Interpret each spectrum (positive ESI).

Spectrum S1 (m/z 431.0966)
287.0545[171] [C15H11O6+]
297.0750[67] [C17H13O5+]
299.0544[1000] [C16H11O6+]
300.0581[226]
311.0544[165] [C17H11O6+]
313.0695[136] [C17H13O6+]
323.0547[188]
324.0592[55]
325.0700[274] [C18H13O6+]
326.0733[66]
327.0495[82] [C17H11O7+]
329.0651[245] [C17H13O7+]
330.0684[52]
339.0492[87]
339.0867[221] [C19H15O6+ (C2H4O4 lost)]
349.0706[75] [C20H13O6+ (CH6O4 lost)]
351.0496[60]
353.0655[163] [C19H13O7+ (C2H6O3 lost)]
367.0814[352] [C20H15O7+ (CH2O2 + H2O lost)]
368.0847[95]
369.0586[82]
377.0654[56] [C21H13O7+ (3 H2O lost)]
385.0917[57]
395.0761[560] [C21H15O8+ (2 H2O lost)]
396.0796[161]
413.0867[397] [C21H17O9+ (H2O lost)]
414.0893[113]
431.0971[50] [precursor]
Call: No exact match. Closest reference: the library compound, O=C1c2c(O)cc(O)cc2OC(c2ccc(O)c(OC3OC(CO)C(O)C(O)C3O)c2)C1O ([M+H-H2O]+ 449.1078), shifted by -18.0106 (-H2O). That gives C21H19O10+. The scaffold is a hypothesis. It comes off at 2.7 min.

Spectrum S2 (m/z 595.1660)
85.0285[271] [C4H5O2+]
129.0546[69] [C6H9O3+]
287.0544[162] [C15H11O6+]
299.0544[873] [C16H11O6+]
300.0579[182]
311.0543[130] [C17H11O6+]
313.0701[86] [C17H13O6+]
323.0547[150] [C18H11O6+]
325.0701[171] [C18H13O6+]
327.0500[84] [C17H11O7+]
329.0652[218] [C17H13O7+]
339.0491[69] [C18H11O7+]
339.0867[155] [C19H15O6+]
351.0497[63]
353.0655[155] [C19H13O7+]
367.0814[355] [C20H15O7+]
368.0847[98]
369.0599[113] [C19H13O8+]
377.0663[59]
385.0924[67] [C20H17O8+]
395.0762[779]
396.0798[203]
413.0868[1000] [C21H17O9+]
414.0903[272]
431.0973[829] [C21H19O10+]
432.1006[225]
449.1082[215] [C21H21O11+]
450.1113[64]
Call: The ion is C27H31O15+. It comes off at 2.7 min.

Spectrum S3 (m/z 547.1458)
117.0910[223] [C6H13O2+]
295.0593[753] [C17H11O5+]
307.0593[594] [C18H11O5+]
321.0752[257] [C19H13O5+]
325.0703[735] [C18H13O6+]
337.0702[616] [C19H13O6+]
349.0706[657] [C20H13O6+]
351.0862[260] [C20H15O6+]
361.0705[198]
363.0862[247] [C21H15O6+]
367.0815[288] [C20H15O7+]
375.0858[216]
379.0811[1000] [C21H15O7+]
380.0846[304]
391.0811[467]
393.0965[283] [C22H17O7+]
397.0919[432] [C21H17O8+]
403.0904[262]
409.0912[294] [C22H17O8+]
421.0917[460] [C23H17O8+]
439.1023[565] [C23H19O9+]
447.1069[224] [C25H19O8+]
475.1023[337] [C26H19O9+ (H8O4 lost)]
493.1129[496] [C26H21O10+ (3 H2O lost)]
494.1161[197]
511.1233[613] [C26H23O11+ (2 H2O lost)]
512.1267[242]
529.1343[493] [C26H25O12+ (H2O lost)]
Call: The ion is C26H27O13+. It comes off at 2.8 min.

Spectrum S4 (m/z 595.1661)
85.0285[286] [C4H5O2+]
129.0546[70] [C6H9O3+]
287.0544[180] [C15H11O6+]
299.0544[935] [C16H11O6+]
300.0580[200]
311.0543[129] [C17H11O6+]
313.0693[89]
323.0547[126] [C18H11O6+]
325.0701[176] [C18H13O6+]
327.0495[85] [C17H11O7+]
329.0652[262] [C17H13O7+]
330.0685[56]
339.0492[79] [C18H11O7+]
339.0868[228] [C19H15O6+]
340.0901[53]
353.0656[142] [C19H13O7+]
367.0816[367] [C20H15O7+]
368.0846[94]
369.0592[100] [C19H13O8+]
385.0923[68] [C20H17O8+]
395.0762[879]
396.0798[248]
413.0868[1000] [C21H17O9+]
414.0899[282]
431.0974[689] [C21H19O10+]
432.1007[186]
449.1076[206] [C21H21O11+]
450.1121[59]
Call: The ion is C27H31O15+. It comes off at 2.8 min.

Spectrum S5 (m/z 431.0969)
287.0545[159] [C15H11O6+]
297.0754[55] [C17H13O5+]
299.0544[1000] [C16H11O6+]
300.0580[233]
311.0544[150] [C17H11O6+]
313.0694[131] [C17H13O6+]
323.0547[165]
324.0587[53]
325.0700[243] [C18H13O6+]
326.0733[55]
327.0496[180] [C17H11O7+]
328.0541[55]
329.0651[294] [C17H13O7+]
330.0685[56]
339.0492[80]
339.0867[200] [C19H15O6+ (C2H4O4 lost)]
340.0900[52]
349.0707[54] [C20H13O6+ (CH6O4 lost)]
351.0497[56]
353.0656[169] [C19H13O7+ (C2H6O3 lost)]
367.0814[300] [C20H15O7+ (CH2O2 + H2O lost)]
368.0845[81]
369.0590[104]
377.0659[50] [C21H13O7+ (3 H2O lost)]
395.0762[474] [C21H15O8+ (2 H2O lost)]
396.0796[127]
413.0868[335] [C21H17O9+ (H2O lost)]
414.0898[97]
Call: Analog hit: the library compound | O=C1c2c(O)cc(O)cc2OC(c2ccc(O)c(OC3OC(CO)C(O)C(O)C3O)c2)C1O | [M+H-H2O]+ | delta -18.0106 | -H2O. Ion formula C21H19O10+. The formula is firmer than the structure. Co-elutes with S4, which gives this ion as a fragment: possibly formed in the source. It comes off at 2.8 min.

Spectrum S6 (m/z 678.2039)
85.0285[191] [C4H5O2+]
142.0864[77] [C7H12NO2+]
170.0813[85] [C8H12NO3+]
174.0762[712] [C7H12NO4+]
246.0974[133] [C10H16NO6+]
287.0544[149] [C15H11O6+]
299.0544[1000] [C16H11O6+]
300.0578[202]
311.0540[86] [C17H11O6+]
313.0694[172] [C17H13O6+]
327.0497[385] [C17H11O7+]
328.0528[82]
329.0653[704] [C17H13O7+]
330.0688[155]
339.0502[608] [C18H11O7+]
340.0537[127]
341.0657[407] [C18H13O7+]
342.0697[86]
359.0765[263] [C18H15O8+]
367.0813[89] [C20H15O7+]
403.0339[109] [C11H15O16+]
452.0970[105] [C23H18NO9+]
454.1111[78]
496.1239[580] [C25H22NO10+]
497.1270[173]
514.1343[144] [C25H24NO11+]
532.1450[597] [C25H26NO12+]
533.1482[212]
Call: Ion C31H36NO16+, likely [M+H]+ of C31H35NO16; structure open. It comes off at 2.9 min.

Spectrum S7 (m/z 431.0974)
283.0593[70] [C16H11O5+]
287.0545[155] [C15H11O6+]
297.0753[53] [C17H13O5+]
299.0545[1000] [C16H11O6+]
300.0583[231]
311.0549[143] [C17H11O6+]
313.0696[131] [C17H13O6+]
323.0551[129]
325.0701[200] [C18H13O6+]
327.0499[156] [C17H11O7+]
328.0541[52]
329.0652[302] [C17H13O7+]
330.0685[58]
339.0493[81]
339.0868[191] [C19H15O6+ (C2H4O4 lost)]
340.0902[48]
349.0709[56] [C20H13O6+ (CH6O4 lost)]
353.0659[130] [C19H13O7+ (C2H6O3 lost)]
367.0814[278] [C20H15O7+ (CH2O2 + H2O lost)]
368.0844[78]
369.0585[65]
385.0918[61]
395.0764[495] [C21H15O8+ (2 H2O lost)]
396.0797[136]
397.0902[51]
413.0868[332] [C21H17O9+ (H2O lost)]
414.0901[92]
431.0966[78] [precursor]
Call: Level 3: related to the [M+H-H2O]+ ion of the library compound, O=C1c2c(O)cc(O)cc2OC(c2ccc(O)c(OC3OC(CO)C(O)C(O)C3O)c2)C1O, with -H2O (-18.0106 Da). Ion formula C21H19O10+. The formula is firmer than the structure. It comes off at 2.9 min.

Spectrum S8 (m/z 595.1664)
85.0285[439] [C4H5O2+]
129.0546[105] [C6H9O3+]
287.0544[168] [C15H11O6+]
299.0544[918] [C16H11O6+]
300.0581[193]
311.0545[132] [C17H11O6+]
313.0697[133] [C17H13O6+]
323.0548[147] [C18H11O6+]
325.0699[186] [C18H13O6+]
327.0503[78] [C17H11O7+]
329.0652[255] [C17H13O7+]
330.0685[67]
339.0494[88] [C18H11O7+]
339.0868[203] [C19H15O6+]
341.0645[84] [C18H13O7+]
353.0656[143] [C19H13O7+]
367.0812[353] [C20H15O7+]
368.0847[126]
369.0587[87]
385.0922[67] [C20H17O8+]
395.0760[792]
396.0796[241]
412.1122[70]
413.0865[1000] [C21H17O9+]
414.0902[268]
431.0971[771] [C21H19O10+]
432.1006[214]
449.1074[231] [C21H21O11+]
Call: The ion is C27H31O15+. It comes off at 2.9 min.

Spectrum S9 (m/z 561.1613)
85.0286[352] [C4H5O2+]
129.0546[85] [C6H9O3+]
271.0599[177] [C15H11O5+]
283.0597[1000] [C16H11O5+]
284.0631[187]
295.0596[188] [C17H11O5+]
297.0752[108] [C17H13O5+]
307.0597[190] [C18H11O5+]
309.0745[223] [C18H13O5+]
311.0599[92] [C10H15O11+]
313.0700[243] [C17H13O6+]
323.0593[100]
323.0970[190] [C12H19O10+]
325.0697[92] [C18H13O6+]
337.0706[262] [C19H13O6+]
351.0866[420] [C20H15O6+]
352.0898[122]
353.0724[150] [C12H17O12+]
369.0979[79] [C20H17O7+]
379.0815[878] [C21H15O7+]
380.0848[205]
397.0920[936] [C21H17O8+]
398.0956[241]
405.0972[84]
415.1028[608] [C21H19O9+]
416.1060[179]
497.2368[86]
509.1441[73]
Call: [M+H]+ of C27H28O13: cassiaoccidentalin A, CC1OC(c2c(O)cc3oc(-c4ccc(O)cc4)cc(=O)c3c2O)C(OC2OC(C)C(O)C(O)C2O)C(=O)C1O, or an isomer much like it. It comes off at 2.9 min.
Structure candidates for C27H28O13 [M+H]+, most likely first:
cassiaoccidentalin A, CC1OC(c2c(O)cc3oc(-c4ccc(O)cc4)cc(=O)c3c2O)C(OC2OC(C)C(O)C(O)C2O)C(=O)C1O: 0.17
CC1OC(c2c(O)cc(O)c3c(=O)cc(-c4ccc(O)cc4)oc23)C(OC2OC(C)C(O)C(O)C2O)C(=O)C1O: 0.04
not listed: 0.79

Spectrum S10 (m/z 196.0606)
95.0492[51] [C6H7O+]
113.9638[176]
122.0601[95] [C7H8NO+ (C2H2O3 lost)]
123.0441[68] [C7H7O2+ (C2H3NO2 lost)]
131.9743[90]
135.0316[40]
137.0473[95]
139.0630[59]
140.0707[465] [C7H10NO2+ (C2O2 lost)]
150.0551[810] [C8H8NO2+ (CH2O2 lost)]
151.0586[89]
178.0500[1000] [C9H8NO3+ (H2O lost)]
179.0535[143]
181.0370[35]
196.0606[375] [precursor]
Call: Ion C9H10NO4+, likely [M+H]+ of C9H9NO4; structure open. It comes off at 3.0 min.
Structure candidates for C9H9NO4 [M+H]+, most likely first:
2-Hydroxy-7-methoxy-2H-1,4-benzoxazin-3(4H)-one, COc1ccc2c(c1)OC(O)C(=O)N2: 0.42
not listed: 0.58

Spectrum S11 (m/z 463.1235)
287.0546[170] [C15H11O6+]
299.0544[1000] [C16H11O6+]
300.0579[229]
311.0547[117] [C17H11O6+]
313.0692[175]
315.0492[541] [C16H11O7+]
316.0534[121]
323.0546[56]
325.0700[145] [C18H13O6+]
327.0503[119] [C17H11O7+]
329.0651[218] [C17H13O7+]
339.0493[120]
339.0869[380] [C19H15O6+]
340.0903[92]
349.0710[58] [C20H13O6+]
353.0286[65]
353.0662[86] [C19H13O7+]
367.0813[450] [C20H15O7+ (C2H8O4 lost)]
368.0848[117]
377.0656[61] [C21H13O7+ (CH10O4 lost)]
381.0970[54] [C21H17O7+ (CH6O4 lost)]
395.0762[801] [C21H15O8+ (CH8O3 lost)]
396.0796[220]
409.0919[141] [C22H17O8+ (3 H2O lost)]
413.0869[427] [C21H17O9+ (CH6O2 lost)]
414.0900[133]
427.1022[113] [C22H19O9+ (2 H2O lost)]
431.0974[79] [C21H19O10+ (CH4O lost)]
Call: The ion is C22H23O11+. It comes off at 3.0 min.

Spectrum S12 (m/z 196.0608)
95.0493[44] [C6H7O+]
113.9637[174]
122.0601[86] [C7H8NO+ (C2H2O3 lost)]
123.0441[73] [C7H7O2+ (C2H3NO2 lost)]
131.9742[86]
135.0315[36]
137.0471[81]
139.0629[62]
140.0707[464] [C7H10NO2+ (C2O2 lost)]
150.0551[753] [C8H8NO2+ (CH2O2 lost)]
151.0587[67]
178.0500[1000] [C9H8NO3+ (H2O lost)]
179.0535[120]
196.0605[366] [precursor]
Call: Ion C9H10NO4+, likely [M+H]+ of C9H9NO4; structure open. It comes off at 3.1 min.
Structure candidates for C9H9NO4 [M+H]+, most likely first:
2-Hydroxy-7-methoxy-2H-1,4-benzoxazin-3(4H)-one, COc1ccc2c(c1)OC(O)C(=O)N2: 0.42
not listed: 0.58

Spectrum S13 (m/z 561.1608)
85.0285[401] [C4H5O2+]
129.0547[106] [C6H9O3+]
271.0597[169] [C15H11O5+]
283.0596[1000] [C16H11O5+]
284.0629[227]
295.0597[179] [C17H11O5+]
297.0745[86]
307.0594[174] [C18H11O5+]
309.0745[201] [C18H13O5+]
311.0543[95] [C17H11O6+]
313.0701[267] [C17H13O6+]
323.0588[84]
323.0965[181] [C12H19O10+]
325.0696[96] [C18H13O6+]
335.0554[72] [C19H11O6+]
337.0703[187] [C19H13O6+]
351.0864[390] [C20H15O6+]
352.0899[104]
353.0720[116] [C12H17O12+]
361.0707[67]
369.0974[86] [C20H17O7+]
379.0813[864] [C21H15O7+]
380.0844[212]
397.0920[997] [C21H17O8+]
398.0953[294]
415.1024[672] [C21H19O9+]
416.1060[185]
507.1294[69] [C27H23O10+ (3 H2O lost)]
Call: [M+H]+ of C27H28O13: cassiaoccidentalin A, CC1OC(c2c(O)cc3oc(-c4ccc(O)cc4)cc(=O)c3c2O)C(OC2OC(C)C(O)C(O)C2O)C(=O)C1O, or an isomer much like it. It comes off at 3.1 min.
Structure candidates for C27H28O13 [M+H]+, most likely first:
cassiaoccidentalin A, CC1OC(c2c(O)cc3oc(-c4ccc(O)cc4)cc(=O)c3c2O)C(OC2OC(C)C(O)C(O)C2O)C(=O)C1O: 0.17
CC1OC(c2c(O)cc(O)c3c(=O)cc(-c4ccc(O)cc4)oc23)C(OC2OC(C)C(O)C(O)C2O)C(=O)C1O: 0.04
not listed: 0.79

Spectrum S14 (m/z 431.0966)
287.0546[154] [C15H11O6+]
297.0757[51] [C17H13O5+]
299.0543[1000] [C16H11O6+]
300.0580[221]
311.0547[136] [C17H11O6+]
313.0694[175] [C17H13O6+]
323.0551[116] [C18H11O6+]
325.0702[202] [C18H13O6+]
327.0501[172] [C17H11O7+]
329.0652[361] [C17H13O7+]
330.0698[53]
339.0534[93]
339.0927[313]
340.0959[84]
349.0707[55] [C20H13O6+ (CH6O4 lost)]
351.0934[51]
353.0656[200] [C19H13O7+ (C2H6O3 lost)]
367.0813[296] [C20H15O7+ (CH2O2 + H2O lost)]
368.0839[78]
377.0656[55] [C21H13O7+ (3 H2O lost)]
379.0812[348]
385.0925[49] [C20H17O8+ (CH2O2 lost)]
395.0762[633] [C21H15O8+ (2 H2O lost)]
396.0795[167]
397.0912[141]
413.0866[310] [C21H17O9+ (H2O lost)]
414.0901[92]
415.1019[64]
Call: The ion is C21H19O10+. May be an in-source fragment. It comes off at 3.1 min.

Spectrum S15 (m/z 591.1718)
85.0285[322] [C4H5O2+]
129.0546[71] [C6H9O3+]
301.0699[162] [C16H13O6+]
313.0699[1000] [C17H13O6+]
314.0737[217]
325.0703[158] [C18H13O6+]
327.0854[105] [C18H15O6+]
337.0703[147] [C19H13O6+]
339.0863[218] [C19H15O6+]
341.0655[74] [C18H13O7+]
343.0811[293] [C18H15O7+]
344.0850[60]
353.0648[72] [C19H13O7+]
353.1026[159] [C20H17O6+]
365.0653[61] [C20H13O7+]
367.0814[201] [C20H15O7+]
381.0969[384] [C21H17O7+]
382.1007[91]
383.0742[107]
399.1075[75] [C21H19O8+]
409.0918[705] [C22H17O8+]
410.0953[182]
411.1049[80]
427.1024[897] [C22H19O9+]
428.1059[267]
445.1128[561] [C22H21O10+]
446.1164[167]
447.1266[68]
Call: Ion C28H31O14+, likely [M+H]+ of C28H30O14; structure open. It comes off at 3.1 min.
Structure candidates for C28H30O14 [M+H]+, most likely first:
COc1cc(-c2cc(=O)c3c(O)c(C4OC(C)C(O)C(=O)C4OC4OC(C)C(O)C(O)C4O)c(O)cc3o2)ccc1O (in silico): 0.13
not listed: 0.87

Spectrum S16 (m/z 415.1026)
133.1012[53] [C10H13+]
283.0597[107] [C16H11O5+]
284.0644[30]
299.0544[359] [C16H11O6+]
300.0584[88]
311.0545[94] [C17H11O6+]
313.0692[71]
315.0492[46] [C16H11O7+]
327.0497[60] [C17H11O7+ (C4H8O2 lost)]
329.0653[1000] [C17H13O7+ (C4H6O2 lost)]
330.0687[225]
351.0860[44] [C20H15O6+ (CH2O2 + H2O lost)]
353.0658[133] [C19H13O7+ (C2H6O2 lost)]
354.0688[33]
369.0973[90] [C20H17O7+ (CH2O2 lost)]
379.0811[116] [C21H15O7+ (2 H2O lost)]
397.0920[344] [C21H17O8+ (H2O lost)]
398.0951[102]
415.1026[78] [precursor]
Call: The ion is C21H19O9+. Likely class: Flavonoids. It comes off at 3.2 min.

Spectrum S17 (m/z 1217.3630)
85.0294[145] [C4H5O2+]
129.0558[42]
287.0600[113] [C8H15O11+]
299.0541[491] [C16H11O6+]
300.0636[101] [C16H12O6+•]
315.0531[51]
327.0557[31]
329.0718[120] [C10H17O12+]
339.0516[43] [C18H11O7+]
339.0866[259] [C19H15O6+]
340.0954[44]
351.0551[48] [C12H15O12+]
353.0708[32]
367.0813[279] [C20H15O7+]
368.0868[31]
369.0658[38]
395.0760[699] [C21H15O8+]
396.0806[173]
413.0872[710] [C21H17O9+]
414.0985[127]
431.0975[1000] [C21H19O10+]
432.1001[256]
463.1241[232] [C22H23O11+]
464.1365[30]
Call: The ion is C56H65O30+. It comes off at 3.2 min.

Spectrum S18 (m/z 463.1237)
138.0550[190]
139.0390[327] [C7H7O3+]
166.0500[392]
194.0448[76]
287.0543[177] [C15H11O6+]
299.0545[1000] [C16H11O6+]
300.0583[222]
303.0491[162] [C15H11O7+]
311.0556[112] [C17H11O6+]
313.0695[173] [C17H13O6+]
315.0493[102] [C16H11O7+]
323.0553[86]
325.0698[159] [C18H13O6+]
327.0553[123]
329.0655[273] [C17H13O7+]
339.0524[85]
339.0863[446] [C19H15O6+]
340.0958[122] [C19H16O6+•]
353.0657[127] [C19H13O7+]
367.0818[319] [C20H15O7+ (C2H8O4 lost)]
368.0841[113]
377.0652[61] [C21H13O7+ (CH10O4 lost)]
395.0763[689] [C21H15O8+ (CH8O3 lost)]
396.0797[190]
409.0928[64] [C22H17O8+ (3 H2O lost)]
413.0869[545] [C21H17O9+ (CH6O2 lost)]
414.0907[186]
431.0971[173] [C21H19O10+ (CH4O lost)]
Call: The ion is C22H23O11+. It comes off at 3.2 min.

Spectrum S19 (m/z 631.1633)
85.0291[86] [C4H5O2+]
106.0951[25]
140.0692[33]
166.0506[24]
265.0888[27]
287.0590[106]
299.0579[37] [C7H16NaO11+]
309.0421[32] [C8H14NaO11+]
321.0368[198] [C16H10NaO6+]
322.0445[44]
329.0721[27]
333.0363[185] [C17H10NaO6+]
349.0319[189] [C17H10NaO7+]
350.0427[82]
351.0534[167] [C10H16NaO12+]
363.0521[30] [C11H16NaO12+]
379.0479[88] [C11H16NaO13+]
381.0599[151]
407.0781[27]
435.0685[243] [C21H16NaO9+]
436.0761[37]
453.0793[693] [C21H18NaO10+]
454.0833[193]
467.1027[32]
527.1221[27]
599.1373[294] [C27H28NaO14+ (CH4O lost)]
600.1541[93]
631.1619[1000] [precursor]
Call: Ion C28H32NaO15+, likely [M+Na]+ of C28H32O15; structure open. It comes off at 3.2 min.

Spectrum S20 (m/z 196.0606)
95.0492[43] [C6H7O+]
113.9638[191]
122.0601[86] [C7H8NO+ (C2H2O3 lost)]
123.0440[66] [C7H7O2+ (C2H3NO2 lost)]
131.9744[93]
135.0316[44]
137.0473[68]
139.0629[64]
140.0707[420] [C7H10NO2+ (C2O2 lost)]
150.0551[767] [C8H8NO2+ (CH2O2 lost)]
151.0585[81]
178.0499[1000] [C9H8NO3+ (H2O lost)]
179.0534[124]
196.0605[298] [precursor]
Call: Ion C9H10NO4+, likely [M+H]+ of C9H9NO4; structure open. It comes off at 3.2 min.
Structure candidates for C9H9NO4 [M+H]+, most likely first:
2-Hydroxy-7-methoxy-2H-1,4-benzoxazin-3(4H)-one, COc1ccc2c(c1)OC(O)C(=O)N2: 0.42
not listed: 0.58

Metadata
Sample origin: Zea mays
Mass spectrometer: Q-Exactive
Preparation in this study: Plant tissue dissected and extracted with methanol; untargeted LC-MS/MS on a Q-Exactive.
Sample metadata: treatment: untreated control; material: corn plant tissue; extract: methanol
Project: Corn-Bacillus Interaction V
Keywords: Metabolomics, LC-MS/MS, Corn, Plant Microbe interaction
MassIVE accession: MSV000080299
